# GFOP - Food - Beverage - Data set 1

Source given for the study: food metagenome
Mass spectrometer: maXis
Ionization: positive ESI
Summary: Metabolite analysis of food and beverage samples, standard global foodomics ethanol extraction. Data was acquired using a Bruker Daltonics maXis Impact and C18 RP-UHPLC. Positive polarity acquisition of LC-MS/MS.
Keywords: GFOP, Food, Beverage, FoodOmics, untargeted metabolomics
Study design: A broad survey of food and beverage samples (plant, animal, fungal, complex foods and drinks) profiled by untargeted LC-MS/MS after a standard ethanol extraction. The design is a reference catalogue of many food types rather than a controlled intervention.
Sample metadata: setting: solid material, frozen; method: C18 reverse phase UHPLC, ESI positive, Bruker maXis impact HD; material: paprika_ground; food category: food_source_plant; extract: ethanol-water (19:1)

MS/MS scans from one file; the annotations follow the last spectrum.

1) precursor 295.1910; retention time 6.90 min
91.0552 [9] = C7H7+
93.0696 [12] = C7H9+
105.0699 [24] = C8H9+ loss of C9H18O4
107.0855 [32] = C8H11+ loss of C9H16O4
109.0633 [7]
117.0724 [6]
119.0858 [8] = C9H11+ loss of C8H16O4
121.0643 [12] = C8H9O+ loss of C9H18O3
133.1012 [100] = C10H13+ loss of C7H14O4
134.1028 [8]
135.1175 [21] = C10H15+ loss of C7H12O4
151.1116 [12] = C10H15O+ loss of C7H12O3
161.0969 [51] = C11H13O+ loss of C6H14O3
162.0977 [8]
163.0975 [8]
179.1067 [62] = C11H15O2+ loss of C6H12O2
180.1098 [6]
242.0844 [14]
2) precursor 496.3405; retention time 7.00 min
86.0969 [4]
104.1072 [21] = C5H14NO+
124.9998 [7] = C2H6O4P+
184.0737 [100] = C5H15NO4P+
185.0767 [7]
258.1105 [3]
313.2744 [6] = C19H37O3+ loss of C5H14NO4P
478.3299 [5] = C24H49NO6P+ loss of H2O
496.3407 [21] = C24H51NO7P+ precursor
3) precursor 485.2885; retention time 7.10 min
98.9842 [6]
155.0103 [11] = C3H8O5P+
173.0215 [5] = C3H10O6P+
313.2744 [100] = C19H37O3+ loss of C3H9O6P
314.2782 [23]
315.2825 [3]
4) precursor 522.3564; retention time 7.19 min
86.0968 [3]
104.1072 [21] = C5H14NO+
125.0000 [6] = C2H6O4P+
184.0738 [100] = C5H15NO4P+
185.0769 [7]
258.1111 [3]
339.2899 [4] = C21H39O3+ loss of C5H14NO4P
504.3461 [5] = C26H51NO6P+ loss of H2O
522.3560 [24] = C26H53NO7P+ precursor
5) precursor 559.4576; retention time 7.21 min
97.1011 [11] = C7H13+
111.1169 [12] = C8H15+
121.1013 [13] = C9H13+
135.1167 [19] = C10H15+
147.1170 [11] = C11H15+
151.1122 [9] = C10H15O+
151.1481 [10] = C11H19+
153.1281 [13] = C10H17O+
161.1325 [12] = C12H17+
165.1273 [11] = C11H17O+
179.1433 [11] = C12H19O+
217.1955 [56] = C16H25+
218.1989 [10]
235.2059 [80] = C16H27O+
236.2099 [15]
253.2168 [100] = C16H29O2+
254.2197 [19]
271.2269 [22] = C16H31O3+
6) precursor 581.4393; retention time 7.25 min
293.2095 [7] = C16H30NaO3+
294.2112 [1]
311.2198 [24] = C16H32NaO4+
312.2240 [4]
579.3174 [1]
579.4214 [1]
581.4391 [100] = C32H62NaO7+ precursor
7) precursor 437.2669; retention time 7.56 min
83.0849 [3] = C6H11+
95.0860 [8] = C7H11+
98.9845 [24] = H4O4P+
107.0853 [4] = C8H11+
109.1012 [4] = C8H13+
121.1008 [9] = C9H13+
123.1174 [4] = C9H15+
135.1165 [9] = C10H15+
149.1316 [3] = C11H17+
155.0104 [58] = C3H8O5P+
173.0210 [10] = C3H10O6P+
247.2416 [9] = C18H31+ loss of C3H11O7P
265.2530 [15] = C18H33O+ loss of C3H9O6P
339.2905 [100] = C21H39O3+ loss of H3PO4
340.2936 [22]
8) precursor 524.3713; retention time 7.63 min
86.0966 [3]
104.1071 [21] = C5H14NO+
124.9996 [5] = C2H6O4P+
184.0734 [100] = C5H15NO4P+
185.0772 [6]
258.1103 [4]
341.3053 [5] = C21H41O3+ loss of C5H14NO4P
506.3610 [5] = C26H53NO6P+ loss of H2O
524.3708 [29] = C26H55NO7P+ precursor
9) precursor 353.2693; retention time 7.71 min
79.0546 [17] = C6H7+
81.0688 [22]
93.0704 [26] = C7H9+
95.0857 [34] = C7H11+
107.0848 [28] = C8H11+
109.1005 [23] = C8H13+
121.1015 [31] = C9H13+
131.0859 [25] = C10H11+
133.1014 [24] = C10H13+
135.1171 [46] = C10H15+
145.1010 [26] = C11H13+
147.1171 [20] = C11H15+
149.1314 [43]
159.1172 [26] = C12H15+ loss of C9H22O4
163.1484 [25] = C12H19+ loss of C9H18O4
173.1308 [19]
243.2109 [25] = C18H27+ loss of C3H10O4
261.2214 [100] = C18H29O+ loss of C3H8O3
10) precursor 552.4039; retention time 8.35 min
86.0957 [4] = C5H12N+
104.1075 [21] = C5H14NO+
124.9997 [6] = C2H6O4P+
184.0730 [100] = C5H15NO4P+
185.0770 [7]
258.1090 [4]
369.3360 [7] = C23H45O3+ loss of C5H14NO4P
534.3956 [5]
549.2516 [8]
550.3203 [3]
550.4318 [3]
552.4021 [37] = C28H59NO7P+ precursor
11) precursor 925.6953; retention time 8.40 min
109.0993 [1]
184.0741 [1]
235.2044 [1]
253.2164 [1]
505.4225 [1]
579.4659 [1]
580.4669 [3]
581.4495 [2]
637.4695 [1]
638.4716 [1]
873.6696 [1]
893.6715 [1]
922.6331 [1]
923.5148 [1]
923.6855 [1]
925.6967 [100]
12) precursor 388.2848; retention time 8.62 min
95.0883 [5]
108.0447 [100] = C6H6NO+
109.0478 [6]
126.0546 [25] = C6H8NO2+
370.2746 [7] = C24H36NO2+ loss of H2O
388.2845 [22] = C24H38NO3+ precursor
13) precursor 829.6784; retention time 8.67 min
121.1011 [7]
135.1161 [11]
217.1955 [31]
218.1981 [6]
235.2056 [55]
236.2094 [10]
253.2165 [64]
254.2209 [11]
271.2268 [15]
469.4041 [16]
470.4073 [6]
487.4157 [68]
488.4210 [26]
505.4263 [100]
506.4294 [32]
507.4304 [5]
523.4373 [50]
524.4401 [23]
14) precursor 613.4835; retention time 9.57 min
95.0863 [7] = C7H11+
109.1019 [9] = C8H13+
121.0999 [11]
133.1004 [7] = C10H13+
135.1161 [10] = C10H15+
147.1166 [8] = C11H15+
149.1332 [10] = C11H17+
159.1171 [7] = C12H15+
173.1320 [9] = C13H17+
259.2061 [14] = C18H27O+
261.2218 [20] = C18H29O+
333.2437 [9] = C21H33O3+
335.2591 [44] = C21H35O3+
336.2615 [11]
337.2740 [12] = C21H37O3+
595.4727 [16] = C39H63O4+ loss of H2O
596.4720 [7]
613.4827 [100] = C39H65O5+ precursor
15) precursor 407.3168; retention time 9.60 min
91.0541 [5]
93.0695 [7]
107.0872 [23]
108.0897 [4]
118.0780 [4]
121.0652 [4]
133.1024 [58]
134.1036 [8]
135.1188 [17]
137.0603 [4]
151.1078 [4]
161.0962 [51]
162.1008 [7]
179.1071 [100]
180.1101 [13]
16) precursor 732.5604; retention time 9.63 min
245.2263 [7] = C18H29+
262.2541 [25]
263.2383 [8]
272.2563 [8]
280.2636 [43] = C18H34NO+
281.2683 [6]
298.2750 [19] = C18H36NO2+
314.2716 [5]
316.2846 [6] = C18H38NO3+
516.4797 [4]
534.4897 [22] = C34H64NO3+ loss of C6H14O7
535.4912 [10]
552.4996 [100] = C34H66NO4+ loss of C6H12O6
553.5016 [34]
554.5065 [4]
570.5100 [39] = C34H68NO5+ loss of C6H10O5
571.5170 [16]
728.9998 [6]
17) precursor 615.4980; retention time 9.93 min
121.1016 [11] = C9H13+
123.1151 [12]
133.1003 [14] = C10H13+
135.1157 [15]
145.1018 [10] = C11H13+
147.1228 [9]
149.1315 [11]
161.1320 [12] = C12H17+
175.1496 [9]
261.2195 [22]
335.2590 [35] = C21H35O3+
336.2591 [17]
337.2746 [48] = C21H37O3+
339.2834 [15]
541.4604 [11] = C36H61O3+ loss of C3H6O2
597.4908 [22]
598.4949 [16] = C39H66O4+•
615.4977 [100] = C39H67O5+ precursor
18) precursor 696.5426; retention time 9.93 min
233.2283 [3]
245.2247 [4]
250.2533 [15] = C17H32N+
262.2532 [100] = C18H32N+
263.2565 [22]
264.2654 [3]
272.2581 [6] = C16H34NO2+
280.2654 [10]
516.4782 [20] = C34H62NO2+ loss of C6H12O6
517.4786 [9]
518.4945 [11] = C34H64NO2+ loss of C6H10O6
519.4970 [3]
534.4883 [6] = C34H64NO3+ loss of C6H10O5
535.4894 [3]
693.5267 [5]
696.5372 [8] = C40H74NO8+ precursor
19) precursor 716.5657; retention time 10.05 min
247.2424 [4]
262.2536 [24] = C18H32N+
263.2554 [5]
264.2690 [12] = C18H34N+
272.2599 [11]
280.2632 [3]
282.2804 [25]
283.2822 [3]
516.4775 [6]
518.4932 [7] = C34H64NO2+ loss of C6H14O7
519.4996 [4]
534.4904 [5]
536.5042 [100] = C34H66NO3+ loss of C6H12O6
537.5087 [41]
538.5104 [7]
554.5146 [32] = C34H68NO4+ loss of C6H10O5
555.5165 [13]
20) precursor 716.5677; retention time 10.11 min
247.2425 [4]
264.2696 [12] = C18H34N+
272.2583 [11] = C16H34NO2+
282.2794 [24] = C18H36NO+
283.2827 [5]
300.2906 [3]
518.4944 [8] = C34H64NO2+ loss of C6H14O7
536.5035 [100] = C34H66NO3+ loss of C6H12O6
537.5072 [39]
538.5111 [8]
554.5142 [26] = C34H68NO4+ loss of C6H10O5
555.5190 [11]
21) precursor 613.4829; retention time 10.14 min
95.0859 [8] = C7H11+
109.1010 [10] = C8H13+
121.1012 [9] = C9H13+
133.1007 [9] = C10H13+
135.1173 [12] = C10H15+
147.1167 [10] = C11H15+
149.1326 [8] = C11H17+
159.1169 [7] = C12H15+
161.1321 [10] = C12H17+
259.2064 [11] = C18H27O+
261.2213 [20] = C18H29O+
333.2413 [7] = C21H33O3+
335.2587 [35] = C21H35O3+
336.2605 [9]
337.2743 [12] = C21H37O3+
595.4721 [16] = C39H63O4+ loss of H2O
596.4761 [9]
613.4830 [100] = C39H65O5+ precursor
22) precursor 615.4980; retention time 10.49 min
95.0862 [11] = C7H11+
109.1014 [13] = C8H13+
121.1007 [8] = C9H13+
123.1176 [10] = C9H15+
133.1016 [9] = C10H13+
135.1152 [7]
147.1168 [7] = C11H15+
149.1313 [11]
161.1317 [9] = C12H17+
261.2208 [17] = C18H29O+
335.2589 [24] = C21H35O3+
337.2744 [30] = C21H37O3+
338.2764 [8]
523.4542 [8]
541.4621 [7] = C36H61O3+ loss of C3H6O2
597.4860 [17] = C39H65O4+ loss of H2O
598.4901 [14]
615.4988 [100] = C39H67O5+ precursor

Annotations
1 (295.1910): Ion C17H27O4+, likely [M+H]+ of C17H26O4; structure open.
2 (496.3405): Fragments are those of a lysophosphatidylcholine. Mass fits LPC 16:0, C24H50NO7P, as [M+H]+.
3 (485.2885): C22H45O9P, seen as [M+H]+: LPG 16:0. The spectrum gives chain length, not branching or attachment site.
4 (522.3564): Lipid: LPC 18:1 (C26H52NO7P, [M+H]+). The chain is known only by its carbons and double bonds.
5 (559.4576): The ion is C32H63O7+.
6 (581.4393): Ion C32H62NaO7+, likely [M+Na]+ of C32H62O7; structure open.
7 (437.2669): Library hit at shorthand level: LPA 18:1 | C21H41O7P | [M+H]+.
8 (524.3713): LPC 18:0, C26H54NO7P, [M+H]+; lysophosphatidylcholine by its class-specific fragments.
9 (353.2693): [M+H]+ of MG 18:3, C21H36O4.
10 (552.4039): Fragments are those of a lysophosphatidylcholine. Mass fits LPC 20:0, C28H58NO7P, as [M+H]+.
11 (925.6953): Unassigned.
12 (388.2848): Ion formula probably C24H38NO3+.
13 (829.6784): No confident match or formula.
14 (613.4835): Ion C39H65O5+, likely [M+H]+ of C39H64O5; structure open.
15 (407.3168): Unknown.
16 (732.5604): Ion C40H78NO10+, likely [M+H]+ of C40H77NO10; structure open. Class: Sphingolipids.
17 (615.4980): Ion formula probably C39H67O5+.
18 (696.5426): Ion C40H74NO8+, likely [M+H]+ of C40H73NO8; structure open. Class: Sphingolipids.
19 (716.5657): Ion C40H78NO9+, likely [M+H]+ of C40H77NO9; structure open. Class: Sphingolipids.
20 (716.5677): Ion C40H78NO9+, likely [M+H]+ of C40H77NO9; structure open. Class: Sphingolipids.
21 (613.4829): The ion is C39H65O5+. Class: Glycerolipids.
22 (615.4980): Ion formula probably C39H67O5+.
